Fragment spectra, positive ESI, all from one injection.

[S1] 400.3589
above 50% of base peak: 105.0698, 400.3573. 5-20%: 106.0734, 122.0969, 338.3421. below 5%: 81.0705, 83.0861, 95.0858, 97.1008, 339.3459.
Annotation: C27H46NO+; most likely C27H45NO as [M+H]+. No structure assigned. Estimated probability 0.95. tR 18.9 min.
Annotated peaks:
  m/z 400.3573 precursor
  m/z 122.0969 C8H12N+
  m/z 105.0698 C8H9+
  m/z 97.1008 C7H13+
  m/z 83.0861 C6H11+

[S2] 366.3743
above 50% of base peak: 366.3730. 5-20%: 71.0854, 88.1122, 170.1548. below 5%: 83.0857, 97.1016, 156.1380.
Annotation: C24H48NO+; most likely C24H47NO as [M+H]+. No structure assigned. Estimated probability 0.91. tR 19.1 min.
Chance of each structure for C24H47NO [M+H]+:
  amylamine-C19:1, CCCCCCCCC=CCCCCCCCCC(=O)NCCCCC, p=28%
  other, p=72%
Annotated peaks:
  m/z 366.3730 precursor
  m/z 156.1380 C9H18NO+
  m/z 97.1016 C7H13+
  m/z 88.1122 C5H14N+
  m/z 83.0857 C6H11+
  m/z 71.0854 C5H11+

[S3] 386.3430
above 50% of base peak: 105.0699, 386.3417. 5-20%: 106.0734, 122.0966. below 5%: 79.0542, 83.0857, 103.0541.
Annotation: Composition C26H44NO+; not identified further. Estimated probability 1.00. tR 18.2 min.
Annotated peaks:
  m/z 386.3417 precursor
  m/z 122.0966 C8H12N+
  m/z 105.0699 C8H9+

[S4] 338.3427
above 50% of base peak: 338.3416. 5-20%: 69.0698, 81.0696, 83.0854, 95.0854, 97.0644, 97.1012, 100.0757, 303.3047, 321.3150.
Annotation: Composition C22H44NO+; not identified further. Likely class: Fatty Acyls. May be an in-source fragment. Estimated probability 1.00. tR 19.1 min.
Annotated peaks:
  m/z 338.3416 precursor
  m/z 321.3150 C22H41O+ (NH3 lost)
  m/z 303.3047 C22H39+ (H2O + NH3 lost)
  m/z 100.0757 C5H10NO+
  m/z 97.1012 C7H13+
  m/z 97.0644 C6H9O+
  m/z 95.0854 C7H11+
  m/z 83.0854 C6H11+
  m/z 81.0696 C6H9+
  m/z 69.0698 C5H9+

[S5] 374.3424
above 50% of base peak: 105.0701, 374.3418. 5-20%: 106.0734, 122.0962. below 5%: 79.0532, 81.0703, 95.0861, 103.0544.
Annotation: C25H44NO+; most likely C25H43NO as [M+H]+. No structure assigned. Estimated probability 1.00. tR 18.7 min.
Annotated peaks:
  m/z 374.3418 precursor
  m/z 122.0962 C8H12N+
  m/z 105.0701 C8H9+
  m/z 103.0544 C8H7+

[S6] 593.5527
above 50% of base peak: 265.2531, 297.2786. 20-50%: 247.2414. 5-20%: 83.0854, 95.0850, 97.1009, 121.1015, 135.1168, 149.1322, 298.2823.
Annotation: Composition C38H73O4+; not identified further. Likely class: Fatty Acyls. Estimated probability 0.98. tR 19.3 min.
Annotated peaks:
  m/z 297.2786 C19H37O2+
  m/z 265.2531 C18H33O+
  m/z 247.2414 C18H31+
  m/z 149.1322 C11H17+
  m/z 135.1168 C10H15+
  m/z 121.1015 C9H13+
  m/z 97.1009 C7H13+
  m/z 95.0850 C7H11+
  m/z 83.0854 C6H11+

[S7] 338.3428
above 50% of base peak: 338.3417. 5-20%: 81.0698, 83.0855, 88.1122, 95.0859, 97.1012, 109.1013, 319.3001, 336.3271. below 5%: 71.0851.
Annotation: Composition C22H44NO+; not identified further. May be an in-source fragment. Estimated probability 1.00. tR 17.8 min.
Annotated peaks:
  m/z 338.3417 precursor
  m/z 109.1013 C8H13+
  m/z 97.1012 C7H13+
  m/z 95.0859 C7H11+
  m/z 88.1122 C5H14N+
  m/z 83.0855 C6H11+
  m/z 81.0698 C6H9+
  m/z 71.0851 C5H11+

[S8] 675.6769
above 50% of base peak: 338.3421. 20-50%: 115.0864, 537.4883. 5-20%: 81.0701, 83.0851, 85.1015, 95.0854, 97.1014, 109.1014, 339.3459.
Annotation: Composition C44H87N2O2+; not identified further. Likely class: Fatty Acyls. Estimated probability 0.99. tR 19.1 min.
Annotated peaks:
  m/z 338.3421 C22H44NO+
  m/z 115.0864 C5H11N2O+
  m/z 109.1014 C8H13+
  m/z 97.1014 C7H13+
  m/z 95.0854 C7H11+
  m/z 85.1015 C6H13+
  m/z 83.0851 C6H11+
  m/z 81.0701 C6H9+

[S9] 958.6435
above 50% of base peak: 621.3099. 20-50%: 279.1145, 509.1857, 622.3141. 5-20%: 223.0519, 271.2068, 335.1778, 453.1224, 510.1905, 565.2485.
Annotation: Not annotated. tR 19.0 min.

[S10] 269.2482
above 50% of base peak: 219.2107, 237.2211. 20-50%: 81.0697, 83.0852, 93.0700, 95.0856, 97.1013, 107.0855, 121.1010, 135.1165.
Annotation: Composition C17H33O2+; not identified further. Likely class: Fatty Acyls. May be an in-source fragment. Estimated probability 1.00. tR 17.9 min.
Annotated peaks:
  m/z 237.2211 C16H29O+ (CH4O lost)
  m/z 219.2107 C16H27+ (CH6O2 lost)
  m/z 135.1165 C10H15+
  m/z 121.1010 C9H13+
  m/z 107.0855 C8H11+
  m/z 97.1013 C7H13+
  m/z 95.0856 C7H11+
  m/z 93.0700 C7H9+
  m/z 83.0852 C6H11+
  m/z 81.0697 C6H9+

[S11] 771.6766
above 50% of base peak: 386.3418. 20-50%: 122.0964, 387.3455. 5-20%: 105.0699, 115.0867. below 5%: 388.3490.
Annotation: Composition C52H87N2O2+; not identified further. Estimated probability 0.97. tR 18.3 min.
Annotated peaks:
  m/z 386.3418 C26H44NO+
  m/z 122.0964 C8H12N+
  m/z 115.0867 C5H11N2O+
  m/z 105.0699 C8H9+

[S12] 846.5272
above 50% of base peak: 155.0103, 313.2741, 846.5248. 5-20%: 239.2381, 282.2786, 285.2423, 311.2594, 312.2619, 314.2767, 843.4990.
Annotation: Unassigned. tR 18.0 min.

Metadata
Source: Vibrio coralliilyticus
Mass spectrometer: impact II
Sample: extract: dried (lyophilized) material; material: bacterial culture from coral isolate
Repository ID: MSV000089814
